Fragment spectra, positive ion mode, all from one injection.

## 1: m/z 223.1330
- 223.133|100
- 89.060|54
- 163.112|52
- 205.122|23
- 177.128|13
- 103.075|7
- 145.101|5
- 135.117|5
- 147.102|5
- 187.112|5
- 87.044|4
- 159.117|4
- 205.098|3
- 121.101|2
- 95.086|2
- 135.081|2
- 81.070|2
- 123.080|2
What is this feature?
Ion formula C13H19O3+; adduct and structure open. tR 3.7 min.
Annotated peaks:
  223.133 C13H19O3+ precursor
  205.122 C13H17O2+ loss of H2O
  187.112 C13H15O+ loss of 2 H2O
  177.128 C12H17O+ loss of CH2O2
  163.112 C11H15O+ loss of C2H4O2
  159.117 C12H15+ loss of CH2O2 + H2O
  147.102 C7H15O3+ loss of C6H4
  145.101 C11H13+ loss of C2H6O3
  135.117 C10H15+ loss of C3H4O3
  103.075 C5H11O2+
  87.044 C4H7O2+

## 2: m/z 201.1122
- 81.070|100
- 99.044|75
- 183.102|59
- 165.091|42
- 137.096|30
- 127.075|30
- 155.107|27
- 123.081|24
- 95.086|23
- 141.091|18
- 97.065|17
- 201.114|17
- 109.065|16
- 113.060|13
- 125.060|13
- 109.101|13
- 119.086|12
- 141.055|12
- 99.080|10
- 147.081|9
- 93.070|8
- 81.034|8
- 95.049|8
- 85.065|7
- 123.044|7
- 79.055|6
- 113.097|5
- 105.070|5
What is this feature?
Ion C10H17O4+, likely [M+H]+ of C10H16O4; structure open. tR 3.7 min.
Structure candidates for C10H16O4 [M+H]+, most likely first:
  6,9-dioxo-decanoic acid, CC(=O)CCC(=O)CCCCC(=O)O (31%)
  none of these (69%)
Annotated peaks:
  201.114 C10H17O4+ precursor
  183.102 C10H15O3+ loss of H2O
  165.091 C10H13O2+ loss of 2 H2O
  155.107 C9H15O2+ loss of CH2O2
  147.081 C10H11O+ loss of 3 H2O
  141.091 C8H13O2+ loss of C2H4O2
  141.055 C7H9O3+ loss of C3H8O
  137.096 C9H13O+ loss of CH2O2 + H2O
  127.075 C7H11O2+ loss of C3H6O2
  125.060 C7H9O2+ loss of C3H8O2
  123.081 C8H11O+ loss of C2H6O3
  123.044 C7H7O2+ loss of C3H10O2
  119.086 C9H11+ loss of CH6O4
  113.097 C7H13O+ loss of C3H4O3
  113.060 C6H9O2+ loss of C4H8O2
  109.101 C8H13+ loss of C2H4O4
  109.065 C7H9O+ loss of C3H8O3
  105.070 C8H9+ loss of C2H8O4
  99.080 C6H11O+
  99.044 C5H7O2+
  97.065 C6H9O+
  95.086 C7H11+
  95.049 C6H7O+
  93.070 C7H9+
  85.065 C5H9O+
  81.070 C6H9+
  81.034 C5H5O+
  79.055 C6H7+

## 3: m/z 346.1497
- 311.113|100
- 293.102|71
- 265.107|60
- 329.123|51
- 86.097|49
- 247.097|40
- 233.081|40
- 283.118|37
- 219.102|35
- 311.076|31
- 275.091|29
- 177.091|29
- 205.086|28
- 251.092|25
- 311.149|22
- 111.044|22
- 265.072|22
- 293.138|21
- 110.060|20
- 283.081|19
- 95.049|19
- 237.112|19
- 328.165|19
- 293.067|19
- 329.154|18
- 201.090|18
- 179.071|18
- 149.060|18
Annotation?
Ion formula C15H24NO8+; adduct and structure open. tR 3.7 min.
Annotated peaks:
  329.123 C15H21O8+ loss of NH3
  311.113 C15H19O7+ loss of H2O + NH3
  293.102 C15H17O6+ loss of 2 H2O + NH3
  283.118 C14H19O6+ loss of CH5NO2
  283.081 C13H15O7+ loss of C2H9NO
  275.091 C15H15O5+ loss of H9NO3
  265.107 C14H17O5+ loss of CH7NO3
  265.072 C13H13O6+ loss of C2H11NO2
  251.092 C13H15O5+ loss of C2H9NO3
  247.097 C14H15O4+ loss of CH9NO4
  237.112 C13H17O4+
  233.081 C13H13O4+
  219.102 C13H15O3+
  205.086 C12H13O3+
  201.090 C13H13O2+
  179.071 C10H11O3+
  177.091 C11H13O2+
  149.060 C9H9O2+
  111.044 C6H7O2+
  95.049 C6H7O+

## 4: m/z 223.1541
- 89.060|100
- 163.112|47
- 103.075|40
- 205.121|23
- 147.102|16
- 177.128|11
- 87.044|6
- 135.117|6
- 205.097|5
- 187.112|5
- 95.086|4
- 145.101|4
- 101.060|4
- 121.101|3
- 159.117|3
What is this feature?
Ion C10H23O5+, likely [M+H]+ of C10H22O5; structure open. Likely class: Organooxygen compounds. tR 3.7 min.
Structure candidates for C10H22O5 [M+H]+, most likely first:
  CC(O)COC(C)COCCOCCO (in silico) (8%)
  2-[2-[2-(2-hydroxyethoxy)ethoxy]propoxy]propan-1-ol, CC(CO)OCC(C)OCCOCCO (5%)
  CC(O)COCC(C)OCCOCCO (in silico) (4%)
  none of these (83%)
Annotated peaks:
  147.102 C7H15O3+ loss of C3H8O2
  103.075 C5H11O2+
  95.086 C7H11+
  89.060 C4H9O2+
  87.044 C4H7O2+

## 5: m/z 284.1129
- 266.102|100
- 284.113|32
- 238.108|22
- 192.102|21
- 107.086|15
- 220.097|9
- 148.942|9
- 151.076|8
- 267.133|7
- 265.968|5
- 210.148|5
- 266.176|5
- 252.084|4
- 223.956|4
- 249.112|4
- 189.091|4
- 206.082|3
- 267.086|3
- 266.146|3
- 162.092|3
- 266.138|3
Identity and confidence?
Ion C13H18NO6+, likely [M+H]+ of C13H17NO6; structure open. tR 3.7 min.
Annotated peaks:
  284.113 C13H18NO6+ precursor
  266.102 C13H16NO5+ loss of H2O
  238.108 C12H16NO4+ loss of CH2O2
  220.097 C12H14NO3+ loss of CH2O2 + H2O
  192.102 C11H14NO2+ loss of C2H4O4
  151.076 C9H11O2+
  107.086 C8H11+

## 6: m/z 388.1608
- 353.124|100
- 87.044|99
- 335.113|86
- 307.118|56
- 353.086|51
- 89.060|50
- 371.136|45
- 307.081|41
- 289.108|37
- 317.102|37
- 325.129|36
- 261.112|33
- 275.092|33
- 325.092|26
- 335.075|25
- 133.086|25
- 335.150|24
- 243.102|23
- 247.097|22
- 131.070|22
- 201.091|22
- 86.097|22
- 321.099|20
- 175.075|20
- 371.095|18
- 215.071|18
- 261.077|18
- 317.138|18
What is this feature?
Ion formula C17H26NO9+; adduct and structure open. tR 3.7 min.
Annotated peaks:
  353.124 C17H21O8+ loss of H2O + NH3
  335.113 C17H19O7+ loss of 2 H2O + NH3
  325.129 C16H21O7+ loss of CH5NO2
  325.092 C15H17O8+ loss of C2H9NO
  317.102 C17H17O6+ loss of H9NO3
  307.118 C16H19O6+ loss of CH7NO3
  307.081 C15H15O7+ loss of C2H11NO2
  289.108 C16H17O5+ loss of CH9NO4
  275.092 C15H15O5+
  261.112 C15H17O4+
  247.097 C14H15O4+
  243.102 C15H15O3+
  201.091 C13H13O2+
  175.075 C11H11O2+
  133.086 C6H13O3+
  131.070 C6H11O3+
  89.060 C4H9O2+
  87.044 C4H7O2+

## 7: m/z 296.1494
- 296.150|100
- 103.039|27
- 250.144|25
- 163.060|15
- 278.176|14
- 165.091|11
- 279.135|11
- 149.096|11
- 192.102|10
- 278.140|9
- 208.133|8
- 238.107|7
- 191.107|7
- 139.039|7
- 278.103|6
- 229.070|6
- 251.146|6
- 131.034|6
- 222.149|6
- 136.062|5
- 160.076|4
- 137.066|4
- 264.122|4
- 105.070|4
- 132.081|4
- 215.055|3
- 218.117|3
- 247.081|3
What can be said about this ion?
Ion C15H22NO5+, likely [M+H]+ of C15H21NO5; structure open. tR 3.7 min.
Annotated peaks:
  296.150 C15H22NO5+ precursor
  278.140 C15H20NO4+ loss of H2O
  250.144 C14H20NO3+ loss of CH2O2
  238.107 C12H16NO4+ loss of C3H6O
  222.149 C13H20NO2+ loss of C2H2O3
  218.117 C13H16NO2+ loss of C2H6O3
  208.133 C12H18NO2+ loss of C3H4O3
  192.102 C11H14NO2+
  191.107 C12H15O2+
  165.091 C10H13O2+
  163.060 C6H11O5+
  160.076 C10H10NO+
  149.096 C10H13O+
  139.039 C7H7O3+
  132.081 C9H10N+
  131.034 C5H7O4+
  105.070 C8H9+
  103.039 C4H7O3+

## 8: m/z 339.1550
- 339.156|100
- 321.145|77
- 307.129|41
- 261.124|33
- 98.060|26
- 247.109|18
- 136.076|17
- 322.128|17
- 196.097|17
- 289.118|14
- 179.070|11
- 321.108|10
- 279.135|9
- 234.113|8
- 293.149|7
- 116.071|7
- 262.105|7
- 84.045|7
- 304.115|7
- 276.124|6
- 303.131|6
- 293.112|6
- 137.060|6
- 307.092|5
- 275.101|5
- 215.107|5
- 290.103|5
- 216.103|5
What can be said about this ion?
Ion C16H23N2O6+, likely [M+H]+ of C16H22N2O6; structure open. Likely class: Carboxylic acids and derivatives. tR 3.7 min.
Annotated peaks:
  339.156 C16H23N2O6+ precursor
  322.128 C16H20NO6+ loss of NH3
  321.145 C16H21N2O5+ loss of H2O
  307.129 C15H19N2O5+ loss of CH4O
  290.103 C15H16NO5+ loss of CH7NO
  289.118 C15H17N2O4+ loss of CH6O2
  279.135 C14H19N2O4+ loss of C2H4O2
  276.124 C15H18NO4+ loss of CH5NO2
  261.124 C14H17N2O3+ loss of C2H6O3
  247.109 C13H15N2O3+ loss of C3H8O3
  234.113 C13H16NO3+
  216.103 C13H14NO2+
  215.107 C14H15O2+
  196.097 C10H14NO3+
  179.070 C10H11O3+
  137.060 C8H9O2+
  136.076 C8H10NO+
  116.071 C5H10NO2+
  98.060 C5H8NO+
  84.045 C4H6NO+

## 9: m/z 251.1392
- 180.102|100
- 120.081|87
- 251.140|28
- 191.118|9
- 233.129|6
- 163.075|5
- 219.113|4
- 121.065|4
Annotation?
Ion formula C13H19N2O3+; adduct and structure open. tR 3.7 min.
Annotated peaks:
  251.140 C13H19N2O3+ precursor
  233.129 C13H17N2O2+ loss of H2O
  219.113 C12H15N2O2+ loss of CH4O
  191.118 C11H15N2O+ loss of C2H4O2
  180.102 C10H14NO2+ loss of C3H5NO
  163.075 C10H11O2+ loss of C3H8N2O
  120.081 C8H10N+

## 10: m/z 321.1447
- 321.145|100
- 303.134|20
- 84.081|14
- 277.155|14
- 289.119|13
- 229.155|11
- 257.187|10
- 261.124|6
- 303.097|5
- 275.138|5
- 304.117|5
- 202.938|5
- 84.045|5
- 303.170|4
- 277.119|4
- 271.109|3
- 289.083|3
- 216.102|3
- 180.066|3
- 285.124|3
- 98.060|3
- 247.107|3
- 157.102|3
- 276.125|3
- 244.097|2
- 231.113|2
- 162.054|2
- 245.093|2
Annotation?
Ion formula C16H21N2O5+; adduct and structure open. tR 3.8 min.
Annotated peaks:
  321.145 C16H21N2O5+ precursor
  303.134 C16H19N2O4+ loss of H2O
  289.119 C15H17N2O4+ loss of CH4O
  285.124 C16H17N2O3+ loss of 2 H2O
  277.155 C15H21N2O3+ loss of CO2
  277.119 C14H17N2O4+ loss of C2H4O
  275.138 C15H19N2O3+ loss of CH2O2
  271.109 C15H15N2O3+ loss of CH6O2
  261.124 C14H17N2O3+ loss of C2H4O2
  247.107 C13H15N2O3+ loss of C3H6O2
  245.093 C13H13N2O3+ loss of C3H8O2
  244.097 C14H14NO3+ loss of C2H7NO2
  231.113 C13H15N2O2+ loss of C3H6O3
  216.102 C13H14NO2+
  180.066 C9H10NO3+
  162.054 C9H8NO2+
  157.102 C12H13+
  98.060 C5H8NO+
  84.081 C5H10N+
  84.045 C4H6NO+

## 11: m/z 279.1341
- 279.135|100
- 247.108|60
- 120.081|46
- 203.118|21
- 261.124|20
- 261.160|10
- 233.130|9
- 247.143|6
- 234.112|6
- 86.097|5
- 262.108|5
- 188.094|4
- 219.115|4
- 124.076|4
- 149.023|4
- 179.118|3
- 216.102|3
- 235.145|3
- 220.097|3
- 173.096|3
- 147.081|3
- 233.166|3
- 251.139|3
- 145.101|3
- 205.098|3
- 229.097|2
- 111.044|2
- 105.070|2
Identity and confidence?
Ion formula C14H19N2O4+; adduct and structure open. tR 3.8 min.
Annotated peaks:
  279.135 C14H19N2O4+ precursor
  262.108 C14H16NO4+ loss of NH3
  261.124 C14H17N2O3+ loss of H2O
  251.139 C13H19N2O3+ loss of CO
  247.108 C13H15N2O3+ loss of CH4O
  235.145 C13H19N2O2+ loss of CO2
  234.112 C13H16NO3+ loss of CH3NO
  220.097 C12H14NO3+ loss of C2H5NO
  216.102 C13H14NO2+ loss of CH5NO2
  205.098 C11H13N2O2+ loss of C3H6O2
  203.118 C12H15N2O+ loss of C2H4O3
  179.118 C10H15N2O+
  173.096 C12H13O+
  149.023 C8H5O3+
  147.081 C10H11O+
  145.101 C11H13+
  124.076 C7H10NO+
  120.081 C8H10N+
  86.097 C5H12N+

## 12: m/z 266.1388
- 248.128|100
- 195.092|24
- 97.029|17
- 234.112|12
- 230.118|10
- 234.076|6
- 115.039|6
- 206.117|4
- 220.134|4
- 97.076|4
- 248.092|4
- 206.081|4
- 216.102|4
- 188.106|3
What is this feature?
Not annotated. tR 3.8 min.

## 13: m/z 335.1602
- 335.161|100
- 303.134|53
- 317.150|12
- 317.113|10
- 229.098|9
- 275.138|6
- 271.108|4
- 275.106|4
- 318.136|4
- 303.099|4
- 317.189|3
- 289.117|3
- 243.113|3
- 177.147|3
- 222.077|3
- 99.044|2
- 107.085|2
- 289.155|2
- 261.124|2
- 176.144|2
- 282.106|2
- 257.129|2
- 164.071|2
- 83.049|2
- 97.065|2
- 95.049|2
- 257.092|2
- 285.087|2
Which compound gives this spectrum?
Ion formula C17H23N2O5+; adduct and structure open. tR 3.8 min.
Annotated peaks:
  335.161 C17H23N2O5+ precursor
  317.150 C17H21N2O4+ loss of H2O
  303.134 C16H19N2O4+ loss of CH4O
  289.155 C16H21N2O3+ loss of CH2O2
  271.108 C15H15N2O3+ loss of C2H8O2
  261.124 C14H17N2O3+ loss of C3H6O2
  243.113 C14H15N2O2+ loss of C3H8O3
  229.098 C13H13N2O2+
  222.077 C11H12NO4+
  176.144 C12H18N+
  107.085 C8H11+
  99.044 C5H7O2+

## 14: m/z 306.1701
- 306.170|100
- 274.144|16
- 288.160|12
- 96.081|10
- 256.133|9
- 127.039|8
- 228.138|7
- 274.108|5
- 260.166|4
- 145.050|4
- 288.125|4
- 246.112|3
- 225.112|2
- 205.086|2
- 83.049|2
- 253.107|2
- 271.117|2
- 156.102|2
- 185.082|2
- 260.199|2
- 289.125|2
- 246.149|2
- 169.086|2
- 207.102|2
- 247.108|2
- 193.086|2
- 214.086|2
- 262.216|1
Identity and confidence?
Ion C17H24NO4+, likely [M+H]+ of C17H23NO4; structure open. tR 3.8 min.
Annotated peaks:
  306.170 C17H24NO4+ precursor
  288.160 C17H22NO3+ loss of H2O
  274.144 C16H20NO3+ loss of CH4O
  260.166 C16H22NO2+ loss of CH2O2
  256.133 C16H18NO2+ loss of CH6O2
  246.149 C15H20NO2+ loss of C2H4O2
  246.112 C14H16NO3+ loss of C3H8O
  228.138 C15H18NO+ loss of C2H6O3
  225.112 C12H17O4+ loss of C5H7N
  207.102 C12H15O3+ loss of C5H9NO
  205.086 C12H13O3+
  193.086 C11H13O3+
  185.082 C9H13O4+
  169.086 C9H13O3+
  156.102 C8H14NO2+
  145.050 C6H9O4+
  127.039 C6H7O3+
  96.081 C6H10N+
  83.049 C5H7O+

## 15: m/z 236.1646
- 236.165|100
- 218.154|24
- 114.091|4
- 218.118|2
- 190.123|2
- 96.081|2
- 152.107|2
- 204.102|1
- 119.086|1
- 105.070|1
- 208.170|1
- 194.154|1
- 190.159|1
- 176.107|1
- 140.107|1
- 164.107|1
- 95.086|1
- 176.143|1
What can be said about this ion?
Ion formula C14H22NO2+; adduct and structure open. tR 3.8 min.
Annotated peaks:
  236.165 C14H22NO2+ precursor
  218.154 C14H20NO+ loss of H2O
  208.170 C13H22NO+ loss of CO
  194.154 C12H20NO+ loss of C2H2O
  190.123 C12H16NO+ loss of C2H6O
  152.107 C9H14NO+ loss of C5H8O
  119.086 C9H11+
  114.091 C6H12NO+
  105.070 C8H9+
  96.081 C6H10N+

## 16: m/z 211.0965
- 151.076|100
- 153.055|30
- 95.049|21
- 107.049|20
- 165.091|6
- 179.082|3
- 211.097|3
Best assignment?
Ion formula C11H15O4+; adduct and structure open. tR 3.8 min.
Annotated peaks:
  211.097 C11H15O4+ precursor
  165.091 C10H13O2+ loss of CH2O2
  153.055 C8H9O3+ loss of C3H6O
  151.076 C9H11O2+ loss of C2H4O2
  107.049 C7H7O+
  95.049 C6H7O+

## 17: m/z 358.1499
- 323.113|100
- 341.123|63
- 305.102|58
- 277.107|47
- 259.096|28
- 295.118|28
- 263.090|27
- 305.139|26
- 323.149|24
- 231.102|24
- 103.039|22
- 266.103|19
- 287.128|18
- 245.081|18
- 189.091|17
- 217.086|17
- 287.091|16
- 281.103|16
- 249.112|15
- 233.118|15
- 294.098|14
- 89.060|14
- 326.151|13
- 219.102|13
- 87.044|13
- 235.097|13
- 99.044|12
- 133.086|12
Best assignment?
Ion formula C16H24NO8+; adduct and structure open. tR 3.8 min.
Annotated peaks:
  341.123 C16H21O8+ loss of NH3
  323.113 C16H19O7+ loss of H2O + NH3
  305.102 C16H17O6+ loss of 2 H2O + NH3
  295.118 C15H19O6+ loss of CH5NO2
  294.098 C14H16NO6+ loss of C2H8O2
  287.091 C16H15O5+ loss of H9NO3
  277.107 C15H17O5+ loss of CH7NO3
  266.103 C13H16NO5+ loss of C3H8O3
  259.096 C15H15O4+ loss of CH9NO4
  249.112 C14H17O4+
  245.081 C14H13O4+
  235.097 C13H15O4+
  233.118 C14H17O3+
  231.102 C14H15O3+
  219.102 C13H15O3+
  217.086 C13H13O3+
  189.091 C12H13O2+
  133.086 C6H13O3+
  103.039 C4H7O3+
  99.044 C5H7O2+
  89.060 C4H9O2+
  87.044 C4H7O2+

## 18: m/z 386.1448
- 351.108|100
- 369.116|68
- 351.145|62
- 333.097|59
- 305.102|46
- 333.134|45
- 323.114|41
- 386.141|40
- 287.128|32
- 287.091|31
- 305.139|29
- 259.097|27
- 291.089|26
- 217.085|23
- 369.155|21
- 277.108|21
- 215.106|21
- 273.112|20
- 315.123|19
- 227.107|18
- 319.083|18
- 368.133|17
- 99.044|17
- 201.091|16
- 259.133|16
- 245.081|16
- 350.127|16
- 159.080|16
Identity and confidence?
Ion C17H24NO9+, likely [M+NH4]+ of C17H20O9; structure open. tR 3.8 min.
Annotated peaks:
  386.141 C17H24NO9+ precursor
  368.133 C17H22NO8+ loss of H2O
  351.108 C17H19O8+ loss of H2O + NH3
  333.097 C17H17O7+ loss of 2 H2O + NH3
  305.102 C16H17O6+ loss of CH7NO3
  287.091 C16H15O5+ loss of CH9NO4
  277.108 C15H17O5+
  273.112 C16H17O4+
  259.133 C16H19O3+
  259.097 C15H15O4+
  245.081 C14H13O4+
  227.107 C15H15O2+
  217.085 C13H13O3+
  215.106 C14H15O2+
  201.091 C13H13O2+
  159.080 C11H11O+
  99.044 C5H7O2+

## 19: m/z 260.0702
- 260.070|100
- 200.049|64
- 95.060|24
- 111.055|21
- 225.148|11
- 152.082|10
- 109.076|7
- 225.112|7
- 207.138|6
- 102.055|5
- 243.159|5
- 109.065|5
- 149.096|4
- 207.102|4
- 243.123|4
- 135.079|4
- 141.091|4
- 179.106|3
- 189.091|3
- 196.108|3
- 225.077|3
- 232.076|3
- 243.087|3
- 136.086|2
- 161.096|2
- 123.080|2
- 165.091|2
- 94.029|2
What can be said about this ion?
Ion C9H14N3O4S+, likely [M+H]+ of C9H13N3O4S; structure open. tR 3.8 min.
Annotated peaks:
  260.070 C9H14N3O4S+ precursor
  232.076 C8H14N3O3S+ loss of CO
  200.049 C7H10N3O2S+ loss of C2H4O2
  196.108 C9H14N3O2+ loss of O2S
  152.082 C7H10N3O+
  141.091 C8H13O2+
  111.055 C5H7N2O+
  109.076 C6H9N2+
  109.065 C7H9O+
  102.055 C4H8NO2+
  95.060 C5H7N2+

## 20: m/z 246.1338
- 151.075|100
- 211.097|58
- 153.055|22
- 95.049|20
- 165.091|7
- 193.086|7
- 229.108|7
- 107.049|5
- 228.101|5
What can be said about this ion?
Ion C11H20NO5+, likely [M+NH4]+ of C11H16O5; structure open. tR 3.8 min.
Structure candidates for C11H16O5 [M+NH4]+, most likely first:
  4,7,10-trioxoundecanoic acid, CC(=O)CCC(=O)CCC(=O)CCC(=O)O (33%)
  none of these (67%)
Annotated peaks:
  229.108 C11H17O5+ loss of NH3
  211.097 C11H15O4+ loss of H2O + NH3
  193.086 C11H13O3+ loss of 2 H2O + NH3
  165.091 C10H13O2+ loss of CH7NO3
  153.055 C8H9O3+ loss of C3H11NO2
  151.075 C9H11O2+ loss of C2H9NO3
  107.049 C7H7O+
  95.049 C6H7O+

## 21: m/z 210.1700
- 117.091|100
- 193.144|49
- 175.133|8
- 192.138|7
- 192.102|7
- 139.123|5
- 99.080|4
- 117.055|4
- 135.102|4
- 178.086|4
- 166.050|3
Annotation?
Ion C9H24NO4+, likely [M+NH4]+ of C9H20O4; structure open. Likely class: Organooxygen compounds. tR 3.8 min.
Structure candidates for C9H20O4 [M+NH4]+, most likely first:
  1-[2-(2-hydroxypropoxy)propoxy]propan-2-ol, CC(O)COCC(C)OCC(C)O (12%)
  3-[3-(3-hydroxypropoxy)propoxy]propan-1-ol, OCCCOCCCOCCCO (8%)
  none of these (80%)
Annotated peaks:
  193.144 C9H21O4+ loss of NH3
  175.133 C9H19O3+ loss of H2O + NH3
  135.102 C6H15O3+ loss of C3H9NO
  117.091 C6H13O2+ loss of C3H11NO2
  99.080 C6H11O+

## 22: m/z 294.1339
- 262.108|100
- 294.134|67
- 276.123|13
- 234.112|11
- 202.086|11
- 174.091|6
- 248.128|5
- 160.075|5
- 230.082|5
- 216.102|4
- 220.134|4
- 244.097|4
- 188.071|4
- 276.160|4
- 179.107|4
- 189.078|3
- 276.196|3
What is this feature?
Ion C15H20NO5+, likely [M+H]+ of C15H19NO5; structure open. tR 3.9 min.
Annotated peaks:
  294.134 C15H20NO5+ precursor
  276.123 C15H18NO4+ loss of H2O
  262.108 C14H16NO4+ loss of CH4O
  248.128 C14H18NO3+ loss of CH2O2
  244.097 C14H14NO3+ loss of CH6O2
  234.112 C13H16NO3+ loss of C2H4O2
  230.082 C13H12NO3+ loss of C2H8O2
  220.134 C13H18NO2+ loss of C2H2O3
  216.102 C13H14NO2+ loss of C2H6O3
  202.086 C12H12NO2+ loss of C3H8O3
  174.091 C11H12NO+
  160.075 C10H10NO+

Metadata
Source given for the study: environmental samples
Method: laboratory 1
Material: algae extract 15% in marine DOM
Extract: PPL solid-phase extraction
Title: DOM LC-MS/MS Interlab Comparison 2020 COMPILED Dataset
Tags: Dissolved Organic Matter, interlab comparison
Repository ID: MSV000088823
